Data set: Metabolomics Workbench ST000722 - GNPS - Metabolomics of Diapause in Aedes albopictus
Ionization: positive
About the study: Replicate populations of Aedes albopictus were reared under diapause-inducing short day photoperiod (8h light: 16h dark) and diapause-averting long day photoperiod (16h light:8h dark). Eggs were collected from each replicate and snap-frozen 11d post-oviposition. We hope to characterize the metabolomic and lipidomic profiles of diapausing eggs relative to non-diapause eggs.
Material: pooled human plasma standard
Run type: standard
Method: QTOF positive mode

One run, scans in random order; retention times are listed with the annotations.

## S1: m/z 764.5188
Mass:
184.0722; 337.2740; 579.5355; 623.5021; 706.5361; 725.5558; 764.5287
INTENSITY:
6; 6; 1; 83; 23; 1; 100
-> Formula only (level 4): ion C43H75NO8P+; adduct uncertain. Retention time: 6.09 min.

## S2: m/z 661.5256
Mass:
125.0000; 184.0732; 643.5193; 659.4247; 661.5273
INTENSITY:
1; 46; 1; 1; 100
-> C36H74N2O6P+; most likely C36H73N2O6P as [M+H]+. No structure assigned. Retention time: 4.88 min.

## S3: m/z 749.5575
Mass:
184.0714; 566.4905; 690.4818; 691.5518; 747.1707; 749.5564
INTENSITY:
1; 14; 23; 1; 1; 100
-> C41H79N2NaO6P+; most likely C41H79N2O6P as [M+Na]+. No structure assigned. Retention time: 5.71 min.

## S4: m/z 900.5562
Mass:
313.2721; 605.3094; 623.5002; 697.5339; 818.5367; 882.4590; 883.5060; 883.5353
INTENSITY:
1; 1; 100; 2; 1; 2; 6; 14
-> [M+NH4]+ of PI 38:6, C47H79O13P (rule-based lipid annotation). Retention time: 5.15 min.

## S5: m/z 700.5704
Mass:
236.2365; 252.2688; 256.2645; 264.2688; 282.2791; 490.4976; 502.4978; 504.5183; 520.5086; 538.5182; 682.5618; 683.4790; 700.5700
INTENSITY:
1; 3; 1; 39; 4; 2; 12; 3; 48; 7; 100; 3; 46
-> Main product ions: 682.5618 C40H76NO7+, 520.5086 C34H66NO2+, 502.4978 C34H64NO+, 264.2688 C18H34N+. Head-group and chain ions give hexosylceramide: HexCer 18:1;O2/16:0, C40H77NO8, [M+H]+. Double-bond positions are not determined. Retention time: 6.21 min.

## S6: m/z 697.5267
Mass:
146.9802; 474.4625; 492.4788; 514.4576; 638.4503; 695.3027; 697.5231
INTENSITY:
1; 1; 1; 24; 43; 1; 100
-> Assigned ions: 638.4503 C34H66NNaO6P+, 514.4576 C32H61NNaO2+. Lipid SM 32:1;O2 (C37H75N2O6P, [M+Na]+); chains and positions are not fixed. Retention time: 5.22 min.

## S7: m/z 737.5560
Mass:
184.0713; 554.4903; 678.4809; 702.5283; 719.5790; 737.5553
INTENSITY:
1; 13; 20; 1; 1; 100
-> C40H79N2NaO6P+; most likely C40H79N2O6P as [M+Na]+. No structure assigned. Retention time: 5.84 min.

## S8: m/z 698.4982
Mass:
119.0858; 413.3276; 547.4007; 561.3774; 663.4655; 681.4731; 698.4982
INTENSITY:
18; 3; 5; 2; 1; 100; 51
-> Fragment formulas: 681.4731 C42H65O7+, 547.4007 C33H55O6+, 119.0858 C9H11+. Ion formula probably C42H68NO7+. Retention time: 6.17 min.

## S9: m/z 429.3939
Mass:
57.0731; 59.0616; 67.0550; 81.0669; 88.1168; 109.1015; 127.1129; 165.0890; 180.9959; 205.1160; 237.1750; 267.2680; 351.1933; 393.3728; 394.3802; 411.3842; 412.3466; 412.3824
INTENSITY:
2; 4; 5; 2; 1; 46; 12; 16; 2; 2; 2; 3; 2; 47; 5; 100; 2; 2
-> Peaks explained: 411.3842 C26H51O3+, 393.3728 C26H49O2+, 109.1015 C8H13+. C26H53O4+; most likely C26H52O4 as [M+H]+. No structure assigned. Class: Fatty Acyls. Retention time: 4.62 min.

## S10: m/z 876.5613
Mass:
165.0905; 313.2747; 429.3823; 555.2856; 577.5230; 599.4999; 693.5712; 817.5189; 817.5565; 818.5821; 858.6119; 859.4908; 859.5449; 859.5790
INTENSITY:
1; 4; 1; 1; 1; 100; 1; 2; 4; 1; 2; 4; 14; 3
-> [M+NH4]+ of PI 36:4, C45H79O13P (rule-based lipid annotation). Retention time: 5.27 min.

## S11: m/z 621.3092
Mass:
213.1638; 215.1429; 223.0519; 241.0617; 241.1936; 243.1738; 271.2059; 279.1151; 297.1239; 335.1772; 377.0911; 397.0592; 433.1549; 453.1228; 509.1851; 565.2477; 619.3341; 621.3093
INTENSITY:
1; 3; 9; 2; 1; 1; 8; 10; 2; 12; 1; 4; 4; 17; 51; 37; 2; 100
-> Assigned ions: 565.2477 C29H43O7P2+, 509.1851 C25H35O7P2+, 453.1228 C21H27O7P2+, 335.1772 C19H28O3P+, 279.1151 C15H20O3P+, 223.0519 C11H12O3P+. C33H51O7P2+; most likely C33H50O7P2 as [M+H]+. No structure assigned. Retention time: 4.82 min.
Ranked candidates for C33H50O7P2 [M+H]+: CC(C)(C)c1ccc(OP2OCC3(CO2)COP(=O)(Oc2ccc(C(C)(C)C)cc2C(C)(C)C)OC3)c(C(C)(C)C)c1, p=0.30; CC(C)(C)c1ccc(OP2(=O)OCC3(CO2)COP(=O)(c2ccc(C(C)(C)C)cc2C(C)(C)C)OC3)c(C(C)(C)C)c1 (in silico), p=0.04; none of these, p=0.66

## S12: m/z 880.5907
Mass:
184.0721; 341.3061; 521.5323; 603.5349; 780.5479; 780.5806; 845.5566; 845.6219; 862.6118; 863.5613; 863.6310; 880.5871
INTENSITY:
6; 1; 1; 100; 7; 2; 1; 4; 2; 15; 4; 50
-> PI 36:2, C45H83O13P, [M+NH4]+; phosphatidylinositol by its class-specific fragments. Retention time: 5.94 min.

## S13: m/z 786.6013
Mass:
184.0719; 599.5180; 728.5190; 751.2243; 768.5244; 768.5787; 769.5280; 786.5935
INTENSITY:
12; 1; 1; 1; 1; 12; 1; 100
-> Fragment formulas: 728.5190 C40H75NO8P+, 599.5180 C36H72O4P+. Fragments are those of a phosphatidylcholine. Mass fits PC 36:2, C44H84NO8P, as [M+H]+. Only the total of carbons and double bonds is known. Retention time: 5.19 min.

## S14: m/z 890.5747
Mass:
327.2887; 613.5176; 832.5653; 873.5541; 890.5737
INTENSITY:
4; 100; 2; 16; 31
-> C46H85NO13P+; most likely C46H81O13P as [M+NH4]+. No structure assigned. Class: Glycerophospholipids. Retention time: 5.61 min.

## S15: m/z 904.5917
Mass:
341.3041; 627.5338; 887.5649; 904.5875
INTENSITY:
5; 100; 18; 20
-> Fragment formulas: 887.5649 C47H84O13P+, 627.5338 C41H71O4+, 341.3041 C21H41O3+. C47H87NO13P+; most likely C47H83O13P as [M+NH4]+. No structure assigned. Class: Glycerophospholipids. Retention time: 5.90 min.

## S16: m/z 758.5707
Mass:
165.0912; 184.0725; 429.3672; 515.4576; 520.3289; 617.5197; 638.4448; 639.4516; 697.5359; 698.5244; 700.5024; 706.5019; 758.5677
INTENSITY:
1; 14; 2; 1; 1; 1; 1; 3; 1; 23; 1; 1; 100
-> Assigned ions: 515.4576 C31H64O3P+, 184.0725 C5H15NO4P+. [M+H]+ of PC 34:2, C42H80NO8P (rule-based lipid annotation). Only the total of carbons and double bonds is known. Retention time: 5.26 min.

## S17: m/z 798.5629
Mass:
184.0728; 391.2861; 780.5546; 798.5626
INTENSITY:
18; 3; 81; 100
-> Peaks explained: 780.5546 C44H79NO8P+, 184.0728 C5H15NO4P+. C44H81NO9P+; most likely C44H80NO9P as [M+H]+. No structure assigned. Retention time: 4.68 min.

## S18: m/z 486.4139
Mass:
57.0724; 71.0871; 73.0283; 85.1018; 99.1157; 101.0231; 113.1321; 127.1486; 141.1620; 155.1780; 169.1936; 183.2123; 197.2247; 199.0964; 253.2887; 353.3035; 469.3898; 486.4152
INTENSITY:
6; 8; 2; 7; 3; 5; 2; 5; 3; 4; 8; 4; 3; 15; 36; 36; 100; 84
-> Peaks explained: 469.3898 C28H53O5+, 353.3035 C22H41O3+, 253.2887 C18H37+, 199.0964 C10H15O4+. C28H56NO5+; most likely C28H52O5 as [M+NH4]+. No structure assigned. Retention time: 5.83 min.

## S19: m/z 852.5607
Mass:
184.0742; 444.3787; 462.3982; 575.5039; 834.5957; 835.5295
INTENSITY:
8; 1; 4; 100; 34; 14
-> phosphatidylinositol; PI 34:2; C43H79O13P; [M+NH4]+. Retention time: 5.27 min.

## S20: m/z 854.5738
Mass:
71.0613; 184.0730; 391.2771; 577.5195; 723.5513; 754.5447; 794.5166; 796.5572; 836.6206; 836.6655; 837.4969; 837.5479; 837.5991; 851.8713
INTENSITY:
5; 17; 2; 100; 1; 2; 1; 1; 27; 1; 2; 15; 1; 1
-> Peaks explained: 837.5479 C43H82O13P+, 577.5195 C37H69O4+. Lipid: PI 34:1 (C43H81O13P, [M+NH4]+). Retention time: 5.73 min.

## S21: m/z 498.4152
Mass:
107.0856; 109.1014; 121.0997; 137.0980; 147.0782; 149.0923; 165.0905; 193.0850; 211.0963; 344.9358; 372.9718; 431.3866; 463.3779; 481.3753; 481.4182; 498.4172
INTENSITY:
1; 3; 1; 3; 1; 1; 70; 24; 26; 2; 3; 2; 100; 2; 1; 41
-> Fragment formulas: 463.3779 C29H51O4+, 165.0905 C10H13O2+. Composition C29H56NO5+; not identified further. Retention time: 5.45 min.
